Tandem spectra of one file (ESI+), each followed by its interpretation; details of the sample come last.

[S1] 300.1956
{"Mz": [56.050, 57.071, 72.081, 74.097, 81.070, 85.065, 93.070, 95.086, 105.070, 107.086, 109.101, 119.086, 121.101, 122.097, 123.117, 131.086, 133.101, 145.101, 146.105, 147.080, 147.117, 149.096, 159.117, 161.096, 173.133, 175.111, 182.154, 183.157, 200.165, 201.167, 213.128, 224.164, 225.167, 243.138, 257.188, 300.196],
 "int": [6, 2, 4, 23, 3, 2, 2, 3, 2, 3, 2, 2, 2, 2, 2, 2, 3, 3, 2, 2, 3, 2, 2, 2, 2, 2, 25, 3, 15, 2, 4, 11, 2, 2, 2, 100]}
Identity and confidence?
Composition C19H26NO2+; not identified further. Observed at 4.0 min.
Peak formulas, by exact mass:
- 56.050: C3H6N+
- 57.071: C4H9+
- 72.081: C4H10N+
- 74.097: C4H12N+
- 81.070: C6H9+
- 85.065: C5H9O+
- 93.070: C7H9+
- 95.086: C7H11+
- 105.070: C8H9+ (loss of C11H17NO2)
- 107.086: C8H11+ (loss of C11H15NO2)
- 109.101: C8H13+ (loss of C11H13NO2)
- 119.086: C9H11+ (loss of C10H15NO2)
- 122.097: C8H12N+ (loss of C11H14O2)
- 123.117: C9H15+ (loss of C10H11NO2)
- 147.080: C10H11O+ (loss of C9H15NO)
- 149.096: C10H13O+ (loss of C9H13NO)
- 161.096: C11H13O+ (loss of C8H13NO)
- 173.133: C13H17+ (loss of C6H9NO2)
- 175.111: C12H15O+ (loss of C7H11NO)
- 182.154: C11H20NO+ (loss of C8H6O)
- 200.165: C11H22NO2+ (loss of C8H4)
- 213.128: C15H17O+ (loss of C4H9NO)
- 224.164: C13H22NO2+ (loss of C6H4)
- 243.138: C16H19O2+ (loss of C3H7N)
- 300.196: C19H26NO2+ precursor

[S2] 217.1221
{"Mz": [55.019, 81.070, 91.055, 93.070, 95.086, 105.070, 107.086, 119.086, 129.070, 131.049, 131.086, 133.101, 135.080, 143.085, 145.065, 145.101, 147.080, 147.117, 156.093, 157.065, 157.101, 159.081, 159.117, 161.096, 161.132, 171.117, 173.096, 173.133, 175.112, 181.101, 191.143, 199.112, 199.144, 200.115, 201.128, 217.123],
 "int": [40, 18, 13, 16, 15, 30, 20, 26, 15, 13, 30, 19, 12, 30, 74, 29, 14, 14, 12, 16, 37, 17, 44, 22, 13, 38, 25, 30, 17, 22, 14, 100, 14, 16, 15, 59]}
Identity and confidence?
Composition C14H17O2+; not identified further. Observed at 3.8 min.
Peak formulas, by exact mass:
- 55.019: C3H3O+ (loss of C11H14O)
- 81.070: C6H9+ (loss of C8H8O2)
- 91.055: C7H7+ (loss of C7H10O2)
- 93.070: C7H9+ (loss of C7H8O2)
- 95.086: C7H11+ (loss of C7H6O2)
- 105.070: C8H9+ (loss of C6H8O2)
- 107.086: C8H11+ (loss of C6H6O2)
- 119.086: C9H11+ (loss of C5H6O2)
- 129.070: C10H9+ (loss of C4H8O2)
- 131.049: C9H7O+ (loss of C5H10O)
- 135.080: C9H11O+ (loss of C5H6O)
- 143.085: C11H11+ (loss of C3H6O2)
- 145.065: C10H9O+ (loss of C4H8O)
- 147.080: C10H11O+ (loss of C4H6O)
- 156.093: C12H12+•
- 157.065: C11H9O+ (loss of C3H8O)
- 157.101: C12H13+ (loss of C2H4O2)
- 159.081: C11H11O+ (loss of C3H6O)
- 161.096: C11H13O+ (loss of C3H4O)
- 161.132: C12H17+ (loss of C2O2)
- 171.117: C13H15+ (loss of CH2O2)
- 173.096: C12H13O+ (loss of C2H4O)
- 173.133: C13H17+ (loss of CO2)
- 175.112: C12H15O+ (loss of C2H2O)
- 181.101: C14H13+ (loss of 2 H2O)
- 199.112: C14H15O+ (loss of H2O)
- 217.123: C14H17O2+ precursor

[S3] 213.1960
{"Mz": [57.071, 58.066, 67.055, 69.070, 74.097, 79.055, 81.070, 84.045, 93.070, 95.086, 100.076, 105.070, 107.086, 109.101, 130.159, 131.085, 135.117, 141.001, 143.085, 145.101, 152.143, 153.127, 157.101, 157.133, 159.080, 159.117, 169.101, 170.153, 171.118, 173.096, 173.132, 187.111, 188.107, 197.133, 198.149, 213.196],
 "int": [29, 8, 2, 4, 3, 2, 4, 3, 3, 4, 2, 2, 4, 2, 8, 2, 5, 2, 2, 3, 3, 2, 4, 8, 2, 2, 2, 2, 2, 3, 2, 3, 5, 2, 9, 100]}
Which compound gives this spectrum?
C12H25N2O+; most likely C12H24N2O as [M+H]+. No structure assigned. Observed at 3.9 min.
Peak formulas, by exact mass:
- 57.071: C4H9+ (loss of C8H16N2O)
- 58.066: C3H8N+ (loss of C9H17NO)
- 67.055: C5H7+ (loss of C7H18N2O)
- 69.070: C5H9+ (loss of C7H16N2O)
- 74.097: C4H12N+ (loss of C8H13NO)
- 79.055: C6H7+ (loss of C6H18N2O)
- 81.070: C6H9+ (loss of C6H16N2O)
- 84.045: C4H6NO+ (loss of C8H19N)
- 93.070: C7H9+ (loss of C5H16N2O)
- 95.086: C7H11+ (loss of C5H14N2O)
- 100.076: C5H10NO+ (loss of C7H15N)
- 105.070: C8H9+ (loss of C4H16N2O)
- 107.086: C8H11+ (loss of C4H14N2O)
- 109.101: C8H13+ (loss of C4H12N2O)
- 130.159: C8H20N+ (loss of C4H5NO)
- 135.117: C10H15+ (loss of C2H10N2O)
- 152.143: C10H18N+ (loss of C2H7NO)
- 153.127: C10H17O+ (loss of C2H8N2)
- 157.133: C8H17N2O+ (loss of C4H8)
- 170.153: C10H20NO+ (loss of C2H5N)
- 213.196: C12H25N2O+ precursor

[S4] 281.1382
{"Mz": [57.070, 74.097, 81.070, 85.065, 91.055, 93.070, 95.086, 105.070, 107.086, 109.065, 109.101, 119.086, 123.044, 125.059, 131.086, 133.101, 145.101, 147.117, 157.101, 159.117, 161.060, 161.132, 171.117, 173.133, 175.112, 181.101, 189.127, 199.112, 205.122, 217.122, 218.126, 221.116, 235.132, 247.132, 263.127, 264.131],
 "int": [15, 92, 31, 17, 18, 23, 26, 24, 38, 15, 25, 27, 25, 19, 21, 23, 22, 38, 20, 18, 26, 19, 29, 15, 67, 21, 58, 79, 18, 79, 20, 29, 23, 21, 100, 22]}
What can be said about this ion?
C15H21O5+; most likely C15H20O5 as [M+H]+. No structure assigned. Observed at 3.8 min.
Peak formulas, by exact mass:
- 57.070: C4H9+
- 81.070: C6H9+
- 85.065: C5H9O+ (loss of C10H12O4)
- 91.055: C7H7+ (loss of C8H14O5)
- 93.070: C7H9+ (loss of C8H12O5)
- 95.086: C7H11+ (loss of C8H10O5)
- 105.070: C8H9+ (loss of C7H12O5)
- 107.086: C8H11+ (loss of C7H10O5)
- 109.065: C7H9O+ (loss of C8H12O4)
- 109.101: C8H13+ (loss of C7H8O5)
- 119.086: C9H11+ (loss of C6H10O5)
- 123.044: C7H7O2+ (loss of C8H14O3)
- 125.059: C7H9O2+ (loss of C8H12O3)
- 157.101: C12H13+ (loss of C3H8O5)
- 161.060: C10H9O2+ (loss of C5H12O3)
- 161.132: C12H17+ (loss of C3H4O5)
- 171.117: C13H15+ (loss of C2H6O5)
- 173.133: C13H17+ (loss of C2H4O5)
- 175.112: C12H15O+ (loss of C3H6O4)
- 181.101: C14H13+ (loss of CH8O5)
- 189.127: C13H17O+ (loss of C2H4O4)
- 199.112: C14H15O+ (loss of CH6O4)
- 205.122: C13H17O2+ (loss of C2H4O3)
- 217.122: C14H17O2+ (loss of CH2O2 + H2O)
- 263.127: C15H19O4+ (loss of H2O)

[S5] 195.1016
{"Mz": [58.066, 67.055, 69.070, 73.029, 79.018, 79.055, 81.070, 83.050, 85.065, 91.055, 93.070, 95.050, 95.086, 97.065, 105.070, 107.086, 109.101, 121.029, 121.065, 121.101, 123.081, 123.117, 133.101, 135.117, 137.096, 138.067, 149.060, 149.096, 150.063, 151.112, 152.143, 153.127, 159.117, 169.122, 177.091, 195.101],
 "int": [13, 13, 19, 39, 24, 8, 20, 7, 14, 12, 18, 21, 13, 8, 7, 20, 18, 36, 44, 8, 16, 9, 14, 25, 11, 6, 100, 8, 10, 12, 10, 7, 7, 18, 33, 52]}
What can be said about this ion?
Composition C11H15O3+; not identified further. Observed at 4.0 min.
Peak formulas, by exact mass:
- 67.055: C5H7+ (loss of C6H8O3)
- 69.070: C5H9+ (loss of C6H6O3)
- 73.029: C3H5O2+ (loss of C8H10O)
- 79.018: C5H3O+ (loss of C6H12O2)
- 79.055: C6H7+ (loss of C5H8O3)
- 81.070: C6H9+ (loss of C5H6O3)
- 83.050: C5H7O+ (loss of C6H8O2)
- 85.065: C5H9O+ (loss of C6H6O2)
- 91.055: C7H7+ (loss of C4H8O3)
- 93.070: C7H9+ (loss of C4H6O3)
- 95.050: C6H7O+ (loss of C5H8O2)
- 95.086: C7H11+ (loss of C4H4O3)
- 97.065: C6H9O+ (loss of C5H6O2)
- 105.070: C8H9+ (loss of C3H6O3)
- 107.086: C8H11+ (loss of C3H4O3)
- 109.101: C8H13+ (loss of C3H2O3)
- 121.029: C7H5O2+ (loss of C4H10O)
- 121.065: C8H9O+ (loss of C3H6O2)
- 123.081: C8H11O+ (loss of C3H4O2)
- 123.117: C9H15+ (loss of C2O3)
- 137.096: C9H13O+ (loss of C2H2O2)
- 149.060: C9H9O2+ (loss of C2H6O)
- 149.096: C10H13O+ (loss of CH2O2)
- 151.112: C10H15O+ (loss of CO2)
- 177.091: C11H13O2+ (loss of H2O)
- 195.101: C11H15O3+ precursor

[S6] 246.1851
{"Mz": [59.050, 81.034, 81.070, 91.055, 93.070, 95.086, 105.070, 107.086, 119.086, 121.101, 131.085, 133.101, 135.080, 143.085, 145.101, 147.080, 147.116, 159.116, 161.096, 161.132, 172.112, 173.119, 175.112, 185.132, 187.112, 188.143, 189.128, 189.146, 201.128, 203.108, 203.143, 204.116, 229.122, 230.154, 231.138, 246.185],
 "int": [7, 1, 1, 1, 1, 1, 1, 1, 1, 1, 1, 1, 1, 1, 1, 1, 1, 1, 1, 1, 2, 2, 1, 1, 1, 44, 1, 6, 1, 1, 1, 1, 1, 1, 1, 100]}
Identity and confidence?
Composition C16H24NO+; not identified further. Observed at 3.9 min.
Peak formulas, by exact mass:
- 59.050: C3H7O+ (loss of C13H17N)
- 188.143: C13H18N+ (loss of C3H6O)
- 246.185: C16H24NO+ precursor

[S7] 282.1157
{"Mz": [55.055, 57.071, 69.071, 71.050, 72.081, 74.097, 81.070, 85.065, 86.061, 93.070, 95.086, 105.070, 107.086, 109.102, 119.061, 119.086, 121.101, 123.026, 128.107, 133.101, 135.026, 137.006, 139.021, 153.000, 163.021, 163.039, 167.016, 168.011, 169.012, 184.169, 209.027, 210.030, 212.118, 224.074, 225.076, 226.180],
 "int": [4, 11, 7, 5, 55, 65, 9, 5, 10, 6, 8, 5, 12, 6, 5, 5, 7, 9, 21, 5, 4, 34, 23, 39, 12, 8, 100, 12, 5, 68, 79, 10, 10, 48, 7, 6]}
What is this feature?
C14H20NO3S+; most likely C14H19NO3S as [M+H]+. No structure assigned. Observed at 4.0 min.
Peak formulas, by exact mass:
- 55.055: C4H7+
- 57.071: C4H9+
- 69.071: C5H9+
- 71.050: C4H7O+
- 72.081: C4H10N+
- 74.097: C4H12N+
- 81.070: C6H9+
- 85.065: C5H9O+ (loss of C9H11NO2S)
- 86.061: C4H8NO+ (loss of C10H12O2S)
- 93.070: C7H9+ (loss of C7H11NO3S)
- 95.086: C7H11+ (loss of C7H9NO3S)
- 105.070: C8H9+ (loss of C6H11NO3S)
- 107.086: C8H11+ (loss of C6H9NO3S)
- 109.102: C8H13+ (loss of C6H7NO3S)
- 119.086: C9H11+ (loss of C5H9NO3S)
- 123.026: C7H7S+ (loss of C7H13NO3)
- 128.107: C7H14NO+ (loss of C7H6O2S)
- 135.026: C8H7S+ (loss of C6H13NO3)
- 137.006: C7H5OS+ (loss of C7H15NO2)
- 139.021: C7H7OS+ (loss of C7H13NO2)
- 153.000: C7H5O2S+ (loss of C7H15NO)
- 163.021: C9H7OS+ (loss of C5H13NO2)
- 163.039: C9H7O3+ (loss of C5H13NS)
- 167.016: C8H7O2S+ (loss of C6H13NO)
- 168.011: C7H6NO2S+ (loss of C7H14O)
- 209.027: C10H9O3S+ (loss of C4H11N)
- 224.074: C11H14NO2S+ (loss of C3H6O)

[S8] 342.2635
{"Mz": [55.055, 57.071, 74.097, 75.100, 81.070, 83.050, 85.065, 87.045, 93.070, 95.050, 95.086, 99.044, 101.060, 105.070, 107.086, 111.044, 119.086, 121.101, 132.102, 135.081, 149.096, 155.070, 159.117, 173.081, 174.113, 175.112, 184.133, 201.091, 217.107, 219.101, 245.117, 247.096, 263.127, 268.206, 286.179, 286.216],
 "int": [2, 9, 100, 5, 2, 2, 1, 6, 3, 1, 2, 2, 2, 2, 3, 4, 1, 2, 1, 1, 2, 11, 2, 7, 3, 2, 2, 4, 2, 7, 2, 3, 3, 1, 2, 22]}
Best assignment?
Composition C19H36NO4+; not identified further. Observed at 3.8 min.
Peak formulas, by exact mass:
- 57.071: C4H9+
- 87.045: C4H7O2+
- 111.044: C6H7O2+
- 155.070: C8H11O3+ (loss of C11H25NO)
- 173.081: C8H13O4+ (loss of C11H23N)

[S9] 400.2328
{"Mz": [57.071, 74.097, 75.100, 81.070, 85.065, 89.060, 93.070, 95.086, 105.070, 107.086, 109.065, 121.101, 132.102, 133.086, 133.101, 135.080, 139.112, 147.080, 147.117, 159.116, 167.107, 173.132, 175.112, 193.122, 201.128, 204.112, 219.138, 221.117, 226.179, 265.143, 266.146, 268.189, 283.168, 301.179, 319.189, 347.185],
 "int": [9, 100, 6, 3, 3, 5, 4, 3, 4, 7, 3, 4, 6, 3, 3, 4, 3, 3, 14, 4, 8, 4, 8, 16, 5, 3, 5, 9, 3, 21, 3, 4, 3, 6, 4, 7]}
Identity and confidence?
Composition C20H34NO7+; not identified further. Observed at 4.0 min.
Peak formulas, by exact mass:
- 57.071: C4H9+
- 89.060: C4H9O2+
- 107.086: C8H11+
- 167.107: C10H15O2+
- 175.112: C12H15O+
- 193.122: C12H17O2+
- 201.128: C14H17O+ (loss of C6H17NO6)
- 219.138: C14H19O2+ (loss of C6H15NO5)
- 221.117: C13H17O3+ (loss of C7H17NO4)
- 265.143: C15H21O4+ (loss of C5H13NO3)
- 301.179: C19H25O3+ (loss of CH9NO4)
- 347.185: C20H27O5+ (loss of 2 H2O + NH3)

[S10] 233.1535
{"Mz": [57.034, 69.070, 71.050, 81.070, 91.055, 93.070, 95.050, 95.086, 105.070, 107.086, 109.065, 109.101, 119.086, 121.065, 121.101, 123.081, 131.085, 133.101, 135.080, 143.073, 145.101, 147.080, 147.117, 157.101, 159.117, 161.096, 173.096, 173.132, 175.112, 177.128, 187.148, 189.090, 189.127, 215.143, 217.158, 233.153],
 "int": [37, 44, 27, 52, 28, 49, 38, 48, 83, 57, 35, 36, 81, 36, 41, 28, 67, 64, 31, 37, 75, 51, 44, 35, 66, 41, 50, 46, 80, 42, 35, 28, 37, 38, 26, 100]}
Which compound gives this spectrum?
Composition C15H21O2+; not identified further. Observed at 3.9 min.
Peak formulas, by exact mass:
- 57.034: C3H5O+ (loss of C12H16O)
- 69.070: C5H9+ (loss of C10H12O2)
- 71.050: C4H7O+ (loss of C11H14O)
- 81.070: C6H9+ (loss of C9H12O2)
- 91.055: C7H7+ (loss of C8H14O2)
- 93.070: C7H9+ (loss of C8H12O2)
- 95.050: C6H7O+ (loss of C9H14O)
- 95.086: C7H11+ (loss of C8H10O2)
- 105.070: C8H9+ (loss of C7H12O2)
- 107.086: C8H11+ (loss of C7H10O2)
- 109.065: C7H9O+ (loss of C8H12O)
- 109.101: C8H13+ (loss of C7H8O2)
- 119.086: C9H11+ (loss of C6H10O2)
- 121.065: C8H9O+ (loss of C7H12O)
- 123.081: C8H11O+ (loss of C7H10O)
- 135.080: C9H11O+ (loss of C6H10O)
- 147.080: C10H11O+ (loss of C5H10O)
- 157.101: C12H13+ (loss of C3H8O2)
- 161.096: C11H13O+ (loss of C4H8O)
- 173.096: C12H13O+ (loss of C3H8O)
- 173.132: C13H17+ (loss of C2H4O2)
- 175.112: C12H15O+ (loss of C3H6O)
- 177.128: C12H17O+ (loss of C3H4O)
- 187.148: C14H19+ (loss of CH2O2)
- 189.090: C12H13O2+ (loss of C3H8)
- 189.127: C13H17O+ (loss of C2H4O)
- 215.143: C15H19O+ (loss of H2O)
- 233.153: C15H21O2+ precursor

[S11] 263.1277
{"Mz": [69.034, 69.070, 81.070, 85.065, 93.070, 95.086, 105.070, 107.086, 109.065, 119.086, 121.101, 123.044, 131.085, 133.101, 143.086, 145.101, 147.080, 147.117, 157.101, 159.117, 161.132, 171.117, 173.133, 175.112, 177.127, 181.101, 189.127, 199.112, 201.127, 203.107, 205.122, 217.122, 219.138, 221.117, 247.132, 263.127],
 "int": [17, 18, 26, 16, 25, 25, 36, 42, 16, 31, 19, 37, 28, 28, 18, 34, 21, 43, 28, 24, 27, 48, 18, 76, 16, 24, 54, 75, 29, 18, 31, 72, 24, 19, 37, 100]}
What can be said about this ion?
Composition C15H19O4+; not identified further. Observed at 3.8 min.
Peak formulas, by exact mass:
- 69.034: C4H5O+ (loss of C11H14O3)
- 69.070: C5H9+ (loss of C10H10O4)
- 81.070: C6H9+ (loss of C9H10O4)
- 85.065: C5H9O+ (loss of C10H10O3)
- 93.070: C7H9+ (loss of C8H10O4)
- 95.086: C7H11+ (loss of C8H8O4)
- 105.070: C8H9+ (loss of C7H10O4)
- 107.086: C8H11+ (loss of C7H8O4)
- 109.065: C7H9O+ (loss of C8H10O3)
- 119.086: C9H11+ (loss of C6H8O4)
- 123.044: C7H7O2+ (loss of C8H12O2)
- 143.086: C11H11+ (loss of C4H8O4)
- 147.080: C10H11O+ (loss of C5H8O3)
- 157.101: C12H13+ (loss of C3H6O4)
- 161.132: C12H17+ (loss of C3H2O4)
- 171.117: C13H15+ (loss of C2H4O4)
- 173.133: C13H17+ (loss of C2H2O4)
- 175.112: C12H15O+ (loss of C3H4O3)
- 177.127: C12H17O+ (loss of C3H2O3)
- 181.101: C14H13+ (loss of CH6O4)
- 189.127: C13H17O+ (loss of C2H2O3)
- 199.112: C14H15O+ (loss of CH2O2 + H2O)
- 201.127: C14H17O+ (loss of CH2O3)
- 203.107: C13H15O2+ (loss of C2H4O2)
- 205.122: C13H17O2+ (loss of C2H2O2)
- 217.122: C14H17O2+ (loss of CH2O2)
- 219.138: C14H19O2+ (loss of CO2)
- 221.117: C13H17O3+ (loss of C2H2O)
- 263.127: C15H19O4+ precursor

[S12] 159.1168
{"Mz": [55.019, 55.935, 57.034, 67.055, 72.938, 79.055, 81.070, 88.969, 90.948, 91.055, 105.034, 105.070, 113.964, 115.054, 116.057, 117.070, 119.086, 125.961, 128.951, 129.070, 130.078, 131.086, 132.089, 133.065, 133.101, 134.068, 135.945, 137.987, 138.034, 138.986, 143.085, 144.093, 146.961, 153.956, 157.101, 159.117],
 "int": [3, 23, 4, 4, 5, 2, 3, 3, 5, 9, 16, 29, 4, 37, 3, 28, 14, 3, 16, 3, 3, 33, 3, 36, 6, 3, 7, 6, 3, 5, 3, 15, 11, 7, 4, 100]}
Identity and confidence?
Composition C12H15+; not identified further. Observed at 3.9 min.
Peak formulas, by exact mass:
- 67.055: C5H7+ (loss of C7H8)
- 79.055: C6H7+ (loss of C6H8)
- 81.070: C6H9+ (loss of C6H6)
- 91.055: C7H7+ (loss of C5H8)
- 105.070: C8H9+ (loss of C4H6)
- 115.054: C9H7+ (loss of C3H8)
- 117.070: C9H9+ (loss of C3H6)
- 119.086: C9H11+ (loss of C3H4)
- 129.070: C10H9+ (loss of C2H6)
- 143.085: C11H11+ (loss of CH4)
- 144.093: C11H12+•

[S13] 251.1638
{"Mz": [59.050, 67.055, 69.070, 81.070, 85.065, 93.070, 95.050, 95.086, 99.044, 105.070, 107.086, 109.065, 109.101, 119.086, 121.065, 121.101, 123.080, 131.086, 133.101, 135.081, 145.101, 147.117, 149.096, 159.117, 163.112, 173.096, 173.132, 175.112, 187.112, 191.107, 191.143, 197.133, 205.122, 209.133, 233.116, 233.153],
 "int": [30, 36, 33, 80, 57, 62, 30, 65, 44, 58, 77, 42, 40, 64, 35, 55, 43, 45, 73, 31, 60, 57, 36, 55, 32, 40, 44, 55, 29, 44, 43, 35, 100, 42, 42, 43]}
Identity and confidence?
Composition C15H23O3+; not identified further. Observed at 3.8 min.
Peak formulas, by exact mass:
- 59.050: C3H7O+ (loss of C12H16O2)
- 67.055: C5H7+ (loss of C10H16O3)
- 69.070: C5H9+ (loss of C10H14O3)
- 81.070: C6H9+ (loss of C9H14O3)
- 85.065: C5H9O+ (loss of C10H14O2)
- 93.070: C7H9+ (loss of C8H14O3)
- 95.050: C6H7O+ (loss of C9H16O2)
- 95.086: C7H11+ (loss of C8H12O3)
- 99.044: C5H7O2+ (loss of C10H16O)
- 105.070: C8H9+ (loss of C7H14O3)
- 107.086: C8H11+ (loss of C7H12O3)
- 109.065: C7H9O+ (loss of C8H14O2)
- 109.101: C8H13+ (loss of C7H10O3)
- 119.086: C9H11+ (loss of C6H12O3)
- 121.065: C8H9O+ (loss of C7H14O2)
- 123.080: C8H11O+ (loss of C7H12O2)
- 135.081: C9H11O+ (loss of C6H12O2)
- 149.096: C10H13O+ (loss of C5H10O2)
- 163.112: C11H15O+ (loss of C4H8O2)
- 173.096: C12H13O+ (loss of C3H10O2)
- 173.132: C13H17+ (loss of C2H6O3)
- 175.112: C12H15O+ (loss of C3H8O2)
- 187.112: C13H15O+ (loss of C2H8O2)
- 191.107: C12H15O2+ (loss of C3H8O)
- 191.143: C13H19O+ (loss of C2H4O2)
- 197.133: C15H17+ (loss of 3 H2O)
- 205.122: C13H17O2+ (loss of C2H6O)

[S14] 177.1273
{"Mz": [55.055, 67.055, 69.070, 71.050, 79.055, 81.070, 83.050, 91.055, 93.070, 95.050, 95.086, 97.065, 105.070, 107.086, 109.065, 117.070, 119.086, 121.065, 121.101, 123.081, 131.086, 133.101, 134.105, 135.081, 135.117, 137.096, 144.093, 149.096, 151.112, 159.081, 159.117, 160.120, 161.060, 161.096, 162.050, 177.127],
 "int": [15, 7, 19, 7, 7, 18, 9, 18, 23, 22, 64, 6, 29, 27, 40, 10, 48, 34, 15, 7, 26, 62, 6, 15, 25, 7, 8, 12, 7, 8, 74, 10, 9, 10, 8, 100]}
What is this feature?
Composition C12H17O+; not identified further. Possibly an in-source product of S11. Observed at 3.8 min.
Peak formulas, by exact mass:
- 55.055: C4H7+ (loss of C8H10O)
- 67.055: C5H7+ (loss of C7H10O)
- 69.070: C5H9+ (loss of C7H8O)
- 71.050: C4H7O+ (loss of C8H10)
- 79.055: C6H7+ (loss of C6H10O)
- 81.070: C6H9+ (loss of C6H8O)
- 83.050: C5H7O+ (loss of C7H10)
- 91.055: C7H7+ (loss of C5H10O)
- 93.070: C7H9+ (loss of C5H8O)
- 95.050: C6H7O+ (loss of C6H10)
- 95.086: C7H11+ (loss of C5H6O)
- 97.065: C6H9O+ (loss of C6H8)
- 105.070: C8H9+ (loss of C4H8O)
- 107.086: C8H11+ (loss of C4H6O)
- 109.065: C7H9O+ (loss of C5H8)
- 117.070: C9H9+ (loss of C3H8O)
- 119.086: C9H11+ (loss of C3H6O)
- 121.065: C8H9O+ (loss of C4H8)
- 123.081: C8H11O+ (loss of C4H6)
- 135.081: C9H11O+ (loss of C3H6)
- 135.117: C10H15+ (loss of C2H2O)
- 137.096: C9H13O+ (loss of C3H4)
- 144.093: C11H12+•
- 149.096: C10H13O+ (loss of C2H4)
- 151.112: C10H15O+ (loss of C2H2)
- 161.096: C11H13O+ (loss of CH4)
- 177.127: C12H17O+ precursor

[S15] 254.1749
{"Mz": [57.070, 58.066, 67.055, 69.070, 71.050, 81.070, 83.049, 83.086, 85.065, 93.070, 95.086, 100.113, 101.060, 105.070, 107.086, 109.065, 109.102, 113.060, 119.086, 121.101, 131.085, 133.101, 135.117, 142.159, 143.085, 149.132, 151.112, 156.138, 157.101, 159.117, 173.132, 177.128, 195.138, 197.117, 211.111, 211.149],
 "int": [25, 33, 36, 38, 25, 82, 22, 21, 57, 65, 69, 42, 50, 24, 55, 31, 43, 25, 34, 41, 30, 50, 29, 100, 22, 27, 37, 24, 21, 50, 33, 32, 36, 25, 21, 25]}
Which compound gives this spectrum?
Composition C14H24NO3+; not identified further. Observed at 4.0 min.
Peak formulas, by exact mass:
- 57.070: C4H9+ (loss of C10H15NO3)
- 67.055: C5H7+ (loss of C9H17NO3)
- 69.070: C5H9+ (loss of C9H15NO3)
- 71.050: C4H7O+ (loss of C10H17NO2)
- 81.070: C6H9+ (loss of C8H15NO3)
- 83.049: C5H7O+ (loss of C9H17NO2)
- 83.086: C6H11+ (loss of C8H13NO3)
- 85.065: C5H9O+ (loss of C9H15NO2)
- 93.070: C7H9+ (loss of C7H15NO3)
- 95.086: C7H11+ (loss of C7H13NO3)
- 101.060: C5H9O2+ (loss of C9H15NO)
- 105.070: C8H9+ (loss of C6H15NO3)
- 107.086: C8H11+ (loss of C6H13NO3)
- 109.065: C7H9O+ (loss of C7H15NO2)
- 109.102: C8H13+ (loss of C6H11NO3)
- 113.060: C6H9O2+ (loss of C8H15NO)
- 119.086: C9H11+ (loss of C5H13NO3)
- 135.117: C10H15+ (loss of C4H9NO3)
- 143.085: C11H11+ (loss of C3H13NO3)
- 149.132: C11H17+ (loss of C3H7NO3)
- 151.112: C10H15O+ (loss of C4H9NO2)
- 156.138: C9H18NO+ (loss of C5H6O2)
- 157.101: C12H13+ (loss of C2H11NO3)
- 173.132: C13H17+ (loss of CH7NO3)
- 177.128: C12H17O+ (loss of C2H7NO2)
- 195.138: C12H19O2+ (loss of C2H5NO)
- 197.117: C11H17O3+ (loss of C3H7N)

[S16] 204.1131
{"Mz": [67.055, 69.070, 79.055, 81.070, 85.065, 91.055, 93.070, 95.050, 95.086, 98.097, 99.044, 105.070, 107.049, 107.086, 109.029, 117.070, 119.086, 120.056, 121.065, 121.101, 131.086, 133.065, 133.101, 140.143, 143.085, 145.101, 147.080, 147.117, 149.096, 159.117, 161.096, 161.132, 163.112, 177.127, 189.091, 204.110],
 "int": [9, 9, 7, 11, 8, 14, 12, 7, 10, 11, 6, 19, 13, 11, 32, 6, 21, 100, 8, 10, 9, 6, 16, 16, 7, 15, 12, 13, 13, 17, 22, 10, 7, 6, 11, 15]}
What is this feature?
C11H14N3O+; most likely C11H13N3O as [M+H]+. No structure assigned. Observed at 3.9 min.
Peak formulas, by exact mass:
- 67.055: C5H7+ (loss of C6H7N3O)
- 69.070: C5H9+ (loss of C6H5N3O)
- 79.055: C6H7+ (loss of C5H7N3O)
- 81.070: C6H9+ (loss of C5H5N3O)
- 85.065: C5H9O+ (loss of C6H5N3)
- 91.055: C7H7+ (loss of C4H7N3O)
- 93.070: C7H9+ (loss of C4H5N3O)
- 95.050: C6H7O+ (loss of C5H7N3)
- 95.086: C7H11+ (loss of C4H3N3O)
- 105.070: C8H9+ (loss of C3H5N3O)
- 107.049: C7H7O+ (loss of C4H7N3)
- 107.086: C8H11+ (loss of C3H3N3O)
- 117.070: C9H9+ (loss of C2H5N3O)
- 119.086: C9H11+ (loss of C2H3N3O)
- 120.056: C6H6N3+ (loss of C5H8O)
- 121.065: C8H9O+ (loss of C3H5N3)
- 133.065: C9H9O+ (loss of C2H5N3)
- 147.080: C10H11O+ (loss of CH3N3)
- 149.096: C10H13O+ (loss of CHN3)

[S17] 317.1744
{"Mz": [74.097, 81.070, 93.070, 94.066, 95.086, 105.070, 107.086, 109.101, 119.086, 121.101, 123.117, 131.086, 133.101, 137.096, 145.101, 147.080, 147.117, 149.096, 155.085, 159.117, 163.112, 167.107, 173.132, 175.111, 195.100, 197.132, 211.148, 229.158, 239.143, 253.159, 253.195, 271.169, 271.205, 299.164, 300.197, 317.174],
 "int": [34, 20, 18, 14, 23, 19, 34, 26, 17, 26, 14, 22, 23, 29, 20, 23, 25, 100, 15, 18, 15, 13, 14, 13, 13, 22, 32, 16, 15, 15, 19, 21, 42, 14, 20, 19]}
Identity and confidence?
Composition C19H25O4+; not identified further. Observed at 3.8 min.
Peak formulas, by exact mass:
- 81.070: C6H9+
- 93.070: C7H9+
- 95.086: C7H11+
- 105.070: C8H9+
- 107.086: C8H11+
- 109.101: C8H13+
- 119.086: C9H11+ (loss of C10H14O4)
- 123.117: C9H15+ (loss of C10H10O4)
- 137.096: C9H13O+ (loss of C10H12O3)
- 147.080: C10H11O+ (loss of C9H14O3)
- 149.096: C10H13O+ (loss of C9H12O3)
- 155.085: C12H11+ (loss of C7H14O4)
- 163.112: C11H15O+ (loss of C8H10O3)
- 167.107: C10H15O2+ (loss of C9H10O2)
- 173.132: C13H17+ (loss of C6H8O4)
- 175.111: C12H15O+ (loss of C7H10O3)
- 197.132: C15H17+ (loss of C4H8O4)
- 211.148: C16H19+ (loss of C3H6O4)
- 229.158: C16H21O+ (loss of C3H4O3)
- 239.143: C17H19O+ (loss of C2H6O3)
- 253.159: C18H21O+ (loss of CH2O2 + H2O)
- 271.169: C18H23O2+ (loss of CH2O2)
- 299.164: C19H23O3+ (loss of H2O)
- 317.174: C19H25O4+ precursor

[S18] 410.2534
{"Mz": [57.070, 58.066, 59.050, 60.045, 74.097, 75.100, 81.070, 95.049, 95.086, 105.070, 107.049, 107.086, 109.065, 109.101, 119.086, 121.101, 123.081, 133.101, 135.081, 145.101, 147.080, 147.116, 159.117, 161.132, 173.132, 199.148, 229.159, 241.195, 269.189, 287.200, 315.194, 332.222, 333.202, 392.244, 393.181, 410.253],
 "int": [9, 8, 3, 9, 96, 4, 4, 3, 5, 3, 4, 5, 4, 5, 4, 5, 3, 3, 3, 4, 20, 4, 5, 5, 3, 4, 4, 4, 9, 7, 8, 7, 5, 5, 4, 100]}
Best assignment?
Composition C22H36NO6+; not identified further. Observed at 3.9 min.
Peak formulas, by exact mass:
- 57.070: C4H9+
- 58.066: C3H8N+
- 60.045: C2H6NO+
- 74.097: C4H12N+
- 95.086: C7H11+
- 107.049: C7H7O+
- 107.086: C8H11+
- 109.065: C7H9O+
- 109.101: C8H13+
- 147.080: C10H11O+
- 161.132: C12H17+
- 199.148: C15H19+
- 269.189: C19H25O+ (loss of C3H11NO5)
- 332.222: C20H30NO3+ (loss of C2H6O3)
- 392.244: C22H34NO5+ (loss of H2O)
- 410.253: C22H36NO6+ precursor

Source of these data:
Source given for the study: environmental samples
Acquired on: Q Exactive HF
Study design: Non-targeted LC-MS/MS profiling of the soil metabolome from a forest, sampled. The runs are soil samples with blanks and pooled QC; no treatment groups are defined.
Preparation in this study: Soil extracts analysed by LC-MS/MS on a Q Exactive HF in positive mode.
Setting: forest
Material: forest soil
Method: positive mode LC-MS/MS, Q Exactive HF
Dataset: Tuebingen Forest Soil Meta-Metabolome
